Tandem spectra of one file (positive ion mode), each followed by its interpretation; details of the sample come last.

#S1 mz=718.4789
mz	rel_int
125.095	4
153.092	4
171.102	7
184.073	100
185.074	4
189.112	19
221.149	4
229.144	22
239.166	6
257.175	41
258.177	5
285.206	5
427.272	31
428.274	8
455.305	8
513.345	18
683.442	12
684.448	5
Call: Precursor ion composition C41H69NO7P+; no structure assigned. Retention 7.4 min.
Fragment ions: m/z 683.442 C41H64O6P+ (loss of H2O + NH3) | m/z 513.345 C32H50O3P+ | m/z 285.206 C16H29O4+ | m/z 189.112 C9H17O4+ | m/z 171.102 C9H15O3+ | m/z 125.095 C8H13O+

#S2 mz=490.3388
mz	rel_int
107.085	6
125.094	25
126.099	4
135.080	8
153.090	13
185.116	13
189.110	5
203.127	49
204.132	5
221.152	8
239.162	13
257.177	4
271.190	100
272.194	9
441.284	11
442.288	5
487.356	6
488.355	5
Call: Likely formula C25H44O8 ([M+NH4]+, ion C25H48NO8+). Class: Fatty Acyls. (p = 0.97). Retention 7.5 min.
Candidates for C25H44O8 [M+NH4]+, with the chance of each: COC(=O)CCCCCCCC(=O)OCC(C)(C)COC(=O)CCCCCCCC(=O)OC (in silico) 0.17 | not listed 0.83
Fragment ions: m/z 441.284 C24H41O7+ (loss of CH7NO) | m/z 271.190 C15H27O4+ | m/z 239.162 C14H23O3+ | m/z 221.152 C14H21O2+ | m/z 203.127 C10H19O4+ | m/z 189.110 C9H17O4+ | m/z 185.116 C10H17O3+ | m/z 153.090 C9H13O2+ | m/z 135.080 C9H11O+ | m/z 125.094 C8H13O+ | m/z 107.085 C8H11+

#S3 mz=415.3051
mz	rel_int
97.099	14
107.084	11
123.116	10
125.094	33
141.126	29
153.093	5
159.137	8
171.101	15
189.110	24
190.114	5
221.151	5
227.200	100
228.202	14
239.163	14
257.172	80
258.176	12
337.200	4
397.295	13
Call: Likely formula C23H42O6 ([M+H]+, ion C23H43O6+). Class: Fatty Acyls. (p = 0.98). Retention 7.6 min.
Candidates for C23H42O6 [M+H]+, with the chance of each: CCCCCCCCC(=O)OCC(C)(C)COC(=O)CCCCCCCC(=O)O (in silico) 0.15 | CC(CC(=O)OCC(C)(C)COC(=O)CC(C)CC(C)(C)C(=O)O)CC(C)(C)C (in silico) 0.05 | not listed 0.80
Fragment ions: m/z 397.295 C23H41O5+ (loss of H2O) | m/z 257.172 C14H25O4+ | m/z 239.163 C14H23O3+ | m/z 227.200 C14H27O2+ | m/z 221.151 C14H21O2+ | m/z 189.110 C9H17O4+ | m/z 171.101 C9H15O3+ | m/z 159.137 C9H19O2+ | m/z 141.126 C9H17O+ | m/z 125.094 C8H13O+ | m/z 123.116 C9H15+ | m/z 107.084 C8H11+ | m/z 97.099 C7H13+

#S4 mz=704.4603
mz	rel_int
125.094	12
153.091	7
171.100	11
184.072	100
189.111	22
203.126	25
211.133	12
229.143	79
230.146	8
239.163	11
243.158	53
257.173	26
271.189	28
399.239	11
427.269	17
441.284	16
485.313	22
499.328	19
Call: ether phosphatidylcholine; PC O-32:8; C40H66NO7P; [M+H]+. Retention 7.7 min.
Fragment ions: m/z 499.328 C31H48O3P+ | m/z 485.313 C30H46O3P+ | m/z 271.189 C15H27O4+ | m/z 257.173 C14H25O4+ | m/z 243.158 C13H23O4+ | m/z 239.163 C14H23O3+ | m/z 229.143 C12H21O4+ | m/z 211.133 C12H19O3+ | m/z 203.126 C10H19O4+ | m/z 189.111 C9H17O4+ | m/z 171.100 C9H15O3+ | m/z 153.091 C9H13O2+ | m/z 125.094 C8H13O+

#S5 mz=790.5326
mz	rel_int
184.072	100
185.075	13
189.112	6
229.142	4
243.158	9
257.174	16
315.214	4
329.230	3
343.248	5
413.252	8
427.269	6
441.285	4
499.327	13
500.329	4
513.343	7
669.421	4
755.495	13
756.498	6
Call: Level 4: C45H77NO8P+. Retention 7.8 min.
Fragment ions: m/z 755.495 C45H72O7P+ (loss of H2O + NH3) | m/z 315.214 C17H31O5+ | m/z 257.174 C14H25O4+ | m/z 243.158 C13H23O4+ | m/z 229.142 C12H21O4+ | m/z 189.112 C9H17O4+

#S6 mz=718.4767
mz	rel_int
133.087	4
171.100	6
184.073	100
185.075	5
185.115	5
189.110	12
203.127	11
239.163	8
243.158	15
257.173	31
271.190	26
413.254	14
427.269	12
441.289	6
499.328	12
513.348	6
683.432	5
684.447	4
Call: The ion is best explained as C41H69NO7P+. Retention 7.9 min.
Fragment ions: m/z 683.432 C41H64O6P+ (loss of H2O + NH3) | m/z 499.328 C31H48O3P+ | m/z 271.190 C15H27O4+ | m/z 257.173 C14H25O4+ | m/z 243.158 C13H23O4+ | m/z 239.163 C14H23O3+ | m/z 203.127 C10H19O4+ | m/z 189.110 C9H17O4+ | m/z 185.115 C10H17O3+ | m/z 171.100 C9H15O3+

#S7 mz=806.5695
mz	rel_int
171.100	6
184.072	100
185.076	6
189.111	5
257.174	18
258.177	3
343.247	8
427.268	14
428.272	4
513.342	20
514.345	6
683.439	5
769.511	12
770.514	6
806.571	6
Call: Lipid: PC 38:6 (C46H80NO8P, [M+H]+). Only the total of carbons and double bonds is known. Retention 7.9 min.
Fragment ions: m/z 806.571 C46H81NO8P+ (precursor) | m/z 343.247 C19H35O5+ | m/z 257.174 C14H25O4+ | m/z 189.111 C9H17O4+ | m/z 171.100 C9H15O3+

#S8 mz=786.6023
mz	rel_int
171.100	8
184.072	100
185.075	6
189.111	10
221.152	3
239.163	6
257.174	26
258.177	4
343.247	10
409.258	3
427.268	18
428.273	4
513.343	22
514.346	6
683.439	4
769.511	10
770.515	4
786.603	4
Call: Fragments are those of a phosphatidylcholine. Mass fits PC 36:2, C44H84NO8P, as [M+H]+. Retention 7.9 min.
Fragment ions: m/z 786.603 C44H85NO8P+ (precursor) | m/z 343.247 C19H35O5+ | m/z 257.174 C14H25O4+ | m/z 239.163 C14H23O3+ | m/z 189.111 C9H17O4+ | m/z 171.100 C9H15O3+

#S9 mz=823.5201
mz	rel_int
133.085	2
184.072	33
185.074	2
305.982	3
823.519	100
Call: Unassigned. Retention 8.1 min.

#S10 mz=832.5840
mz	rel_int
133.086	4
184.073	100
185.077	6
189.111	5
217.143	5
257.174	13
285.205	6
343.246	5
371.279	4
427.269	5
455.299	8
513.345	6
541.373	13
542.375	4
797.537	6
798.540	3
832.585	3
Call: Level 3: PC 40:7 | C48H82NO8P | [M+H]+. Retention 8.3 min.
Fragment ions: m/z 832.585 C48H83NO8P+ (precursor) | m/z 797.537 C48H78O7P+ (loss of H2O + NH3) | m/z 343.246 C19H35O5+ | m/z 285.205 C16H29O4+ | m/z 257.174 C14H25O4+ | m/z 217.143 C11H21O4+ | m/z 189.111 C9H17O4+

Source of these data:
Organism or sample type: Homo sapiens
MS platform: maXis
Run details: material: plasma
Project: S aureus infection biomarkers
